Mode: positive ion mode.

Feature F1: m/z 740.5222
strong (>30%): 599.5029 [C39H67O4+ loss of C2H8NO4P] 600.5066
medium (5-30%): 313.2744 [C19H37O3+] 601.5156 [C39H69O4+ loss of C2H6NO4P] 184.0739
weak (<5%): 239.2378 [C16H31O+] 203.1778 314.2743 330.2760 109.1018
The ion is C41H75NO8P+. Class: Glycerophospholipids. Estimated probability 1.00. Observed at 8.6 min.

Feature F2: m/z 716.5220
strong (>30%): 575.5032 [C37H67O4+ loss of C2H8NO4P] 576.5068 184.0735
medium (5-30%): 577.5081 239.2384 [C16H31O+]
weak (<5%): 306.2797 [C20H36NO+] 263.2352 109.1016 313.2745 337.2766
The ion is C39H75NO8P+. Class: Glycerophospholipids. Estimated probability 1.00. Observed at 9.8 min.

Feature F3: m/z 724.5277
strong (>30%): 184.0737 361.2735 [C23H37O3+]
medium (5-30%): 666.4816 364.2623 542.4910 279.2678 [C19H35O+] 362.2766 203.1787 [C15H23+] 667.4803 330.2814
The ion is C41H75NO7P+. Class: Glycerophospholipids. Estimated probability 0.99. Observed at 9.6 min.

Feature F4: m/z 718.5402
strong (>30%): 577.5219 [C37H69O4+ loss of C2H8NO4P] 578.5207
medium (5-30%): 184.0735 579.5245 265.2521 [C18H33O+] 308.2949 [C20H38NO+] 659.5168
weak (<5%): 575.5137 [C34H72O4P+ loss of C5H5NO4] 97.1038 239.2368
The ion is C39H77NO8P+. Class: Glycerophospholipids. Estimated probability 1.00. Observed at 10.9 min.

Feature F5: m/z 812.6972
strong (>30%): 264.2673 [C18H34N+] 184.0734
medium (5-30%): 632.6356 [C42H82NO2+ loss of C6H12O6] 282.2805 [C18H36NO+] 265.2699 614.6188 794.7004 633.6368 [C46H81+ loss of C2H13NO8] 252.2699 [C17H34N+] 795.6877
HexCer 18:1;O2/24:0, C48H93NO8, [M+H]+; hexosylceramide by its class-specific fragments. Observed at 10.7 min.

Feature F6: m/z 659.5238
strong (>30%): 659.5222 [C39H72NaO6+ precursor]
medium (5-30%): 355.2831 521.4559 437.3604
weak (<5%): 522.4571 377.2612 459.3440 [C27H48NaO4+] 543.4389 [C33H60NaO4+ loss of C6H12O2] 313.2742 [C19H37O3+] 381.2945
Ion C39H72NaO6+, likely [M+Na]+ of C39H72O6; structure open. Class: Glycerolipids. Estimated probability 0.96. Observed at 10.5 min.

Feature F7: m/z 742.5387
strong (>30%): 601.5169 [C39H69O4+ loss of C2H8NO4P] 184.0741 602.5205
medium (5-30%): 603.5272 263.2393 337.2758 339.2896 [C21H39O3+] 123.1177 [C9H15+] 306.2883
weak (<5%): 247.2434
The ion is C41H77NO8P+. Class: Glycerophospholipids. Estimated probability 0.99. Observed at 10.5 min.

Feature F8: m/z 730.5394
strong (>30%): 589.5178 [C38H69O4+ loss of C2H8NO4P] 590.5196 184.0737
medium (5-30%): 591.5238
weak (<5%): 265.2526 294.2812 185.0755 251.2359 135.1181 339.2867
The ion is C40H77NO8P+. Class: Glycerophospholipids. Estimated probability 0.99. Observed at 10.0 min.

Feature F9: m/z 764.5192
strong (>30%): 164.0081 [C2H8NNaO4P+] 625.5178 764.5195 [C41H76NNaO8P+ precursor] 623.5002 [C39H68NaO4+ loss of C2H8NO4P] 721.4780 [C39H71NaO8P+ loss of C2H5N] 601.5200 120.9668 184.0730
medium (5-30%): 626.5228 624.5032
The ion is C41H76NNaO8P+. Class: Glycerophospholipids. Estimated probability 0.98. Observed at 9.5 min.

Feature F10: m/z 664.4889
strong (>30%): 523.4728 [C33H63O4+ loss of C2H8NO4P] 622.0283 524.4799
medium (5-30%): 239.2372 [C16H31O+] 523.4013 254.2474 [C16H32NO+]
Lipid: PE 30:0 (C35H70NO8P, [M+H]+). Observed at 8.7 min.

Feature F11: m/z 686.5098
strong (>30%): 184.0733 337.2751 [C21H37O3+]
medium (5-30%): 549.4901 [C35H65O4+ loss of C3H8NO3P] 338.2739 265.2556 263.2379 [C18H31O+] 350.2432
weak (<5%): 550.4977 [C31H69NO4P+ loss of C7H4O3] 545.5084 252.2701 [C17H34N+]
[M+H]+ of PC O-30:3, C38H72NO7P (rule-based lipid annotation). Observed at 8.7 min.

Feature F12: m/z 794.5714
strong (>30%): 653.5505 [C43H73O4+ loss of C2H8NO4P] 654.5505
medium (5-30%): 655.5497 181.0701 659.5093 633.5127 133.0990
weak (<5%): 358.3144 184.0740 651.5293
Fragments are those of a phosphatidylethanolamine. Mass fits PE 40:5, C45H80NO8P, as [M+H]+. Observed at 10.4 min.

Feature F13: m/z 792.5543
strong (>30%): 651.5344 [C43H71O4+ loss of C2H8NO4P] 652.5370 605.5503 [C39H73O4+ loss of C6H6NO4P]
medium (5-30%): 184.0722 606.5526 653.5396 164.0082 734.4807 265.2554 607.5598
The ion is C45H79NO8P+. Class: Glycerophospholipids. Estimated probability 1.00. Observed at 9.0 min.

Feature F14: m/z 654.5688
strong (>30%): 355.2852 [C21H39O4+] 409.3319 [C25H45O4+] 549.4866 [C35H65O4+ loss of C4H11NO2]
medium (5-30%): 550.4933 383.3191 381.3005 [C23H41O4+] 356.2828 410.3360 377.2680 135.1154
Ion C39H76NO6+, likely [M+NH4]+ of C39H72O6; structure open. Class: Glycerolipids. Estimated probability 1.00. Observed at 10.9 min.

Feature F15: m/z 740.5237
strong (>30%): 599.5037 [C39H67O4+ loss of C2H8NO4P] 600.5068
medium (5-30%): 313.2737 [C19H37O3+] 184.0732 601.5109 203.1792 [C15H23+] 164.0088
weak (<5%): 135.1181 133.1014 [C10H13+] 738.5131
The ion is C41H75NO8P+. Class: Glycerophospholipids. Estimated probability 1.00. Observed at 9.1 min.

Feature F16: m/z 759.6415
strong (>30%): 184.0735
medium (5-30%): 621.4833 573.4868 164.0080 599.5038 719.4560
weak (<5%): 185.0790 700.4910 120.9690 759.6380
Lipid: SM 38:1;O2 (C43H87N2O6P, [M+H]+). Observed at 8.7 min.

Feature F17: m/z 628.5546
strong (>30%): 383.3158 [C23H43O4+] 355.2822 523.4691 [C33H63O4+ loss of C4H11NO2] 625.0325 356.2892
medium (5-30%): 384.3165 524.4790 211.2045 [C14H27O+] 411.3493 [C25H47O4+] 239.2383 [C16H31O+]
Ion C37H74NO6+, likely [M+NH4]+ of C37H70O6; structure open. Class: Glycerolipids. Estimated probability 1.00. Observed at 10.8 min.

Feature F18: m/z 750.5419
strong (>30%): 184.0739 387.2882 [C25H39O3+]
medium (5-30%): 361.2723 [C23H37O3+] 388.2939 364.2629 362.2756 613.5250 390.2792 [C27H36NO+]
weak (<5%): 203.1784 [C15H23+] 609.5189
The ion is C43H77NO7P+. Class: Glycerophospholipids. Estimated probability 0.95. Observed at 9.7 min.

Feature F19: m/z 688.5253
strong (>30%): 339.2886 [C21H39O3+]
medium (5-30%): 340.2926 633.5029 350.2467 184.0736 547.5123 351.2492 155.0119 548.5139 [C32H71NO3P+ loss of C6H4O4] 341.2968
The ion is C38H75NO7P+. Class: Glycerophospholipids. Estimated probability 0.99. Observed at 10.3 min.

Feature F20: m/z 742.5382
strong (>30%): 601.5192 [C39H69O4+ loss of C2H8NO4P] 602.5226
medium (5-30%): 184.0736 603.5267
weak (<5%): 263.2373 265.2528 306.2805 339.2888 337.2745 95.0865
The ion is C41H77NO8P+. Class: Glycerophospholipids. Estimated probability 1.00. Observed at 10.0 min.

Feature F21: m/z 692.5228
strong (>30%): 184.0735 549.4875 [C35H65O4+ loss of C2H10NO4P]
medium (5-30%): 550.4930 185.0762 692.5251 [C37H75NO8P+ precursor]
weak (<5%): 551.4950
Lipid: PC 29:0 (C37H74NO8P, [M+H]+). Sum composition; the individual chains are not resolved. Observed at 9.4 min.

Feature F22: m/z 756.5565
strong (>30%): 184.0737 575.5031 [C37H67O4+ loss of C5H12NO4P]
medium (5-30%): 576.5061 185.0784 756.5562 [C42H79NO8P+ precursor]
weak (<5%): 601.5205 [C39H69O4+ loss of C3H10NO4P] 613.5203 602.5211 239.2346
Level 3: PC 34:3 | C42H78NO8P | [M+H]+. Observed at 10.0 min.

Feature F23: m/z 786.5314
strong (>30%): 184.0735 601.5189 [C39H69O4+ loss of C3H8NO6P] 602.5216
medium (5-30%): 185.0769 786.5388 603.5267 783.5762
weak (<5%): 339.2873 350.2701 [C21H36NO3+] 337.2708
Fragments are those of a phosphatidylserine. Mass fits PS 36:3, C42H76NO10P, as [M+H]+. Observed at 10.1 min.

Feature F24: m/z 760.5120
strong (>30%): 184.0730 575.5034 [C37H67O4+ loss of C3H8NO6P] 576.5085
medium (5-30%): 164.0083 757.5208 185.0769 623.4981 [C34H72O7P+ loss of C6H3NO3] 758.0209 601.5208 [C39H69O4+ loss of CH6NO6P] 721.4764
[M+H]+ of PS 34:2, C40H74NO10P (rule-based lipid annotation). Observed at 9.9 min.

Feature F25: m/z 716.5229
strong (>30%): 575.5032 [C37H67O4+ loss of C2H8NO4P] 576.5060
medium (5-30%): 577.5057 184.0738 265.2520 [C18H33O+]
weak (<5%): 237.2223 [C16H29O+] 135.1168 280.2617 95.0871 339.2892
The ion is C39H75NO8P+. Class: Glycerophospholipids. Estimated probability 1.00. Observed at 9.2 min.

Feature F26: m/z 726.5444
strong (>30%): 589.5190 [C38H69O4+ loss of C3H8NO3P] 337.2739 [C21H37O3+]
medium (5-30%): 184.0726 590.5211 338.2769 339.2888 [C21H39O3+] 585.5265 [C39H69O3+ loss of C2H8NO4P] 390.2769 723.5135
weak (<5%): 251.2389
The ion is C41H77NO7P+. Class: Glycerophospholipids. Estimated probability 0.93. Observed at 10.2 min.

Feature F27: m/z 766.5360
strong (>30%): 625.5193 [C41H69O4+ loss of C2H8NO4P] 164.0086 626.5224 764.5198 623.5013 601.5185 [C39H69O4+ loss of C4H8NO4P]
medium (5-30%): 721.4777 [C41H70O8P+ loss of C2H7N] 120.9669 341.3062 [C21H41O3+] 624.5074
The ion is C43H77NO8P+. Class: Glycerophospholipids. Estimated probability 0.95. Observed at 9.4 min.

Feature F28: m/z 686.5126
strong (>30%): 549.4878 [C35H65O4+ loss of C3H8NO3P] 337.2747 [C21H37O3+] 184.0722
medium (5-30%): 550.4904 338.2751 265.2554 350.2455 [C17H37NO4P+] 95.0856 [C7H11+]
weak (<5%): 109.1035 211.2074
The ion is C38H73NO7P+. Class: Glycerophospholipids. Estimated probability 0.92. Observed at 9.3 min.

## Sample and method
Mass spectrometer: maXis
Run type: blank
Method: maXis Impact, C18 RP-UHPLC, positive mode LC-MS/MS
Study: GFOP - Food - Plate4 fermented
Accession: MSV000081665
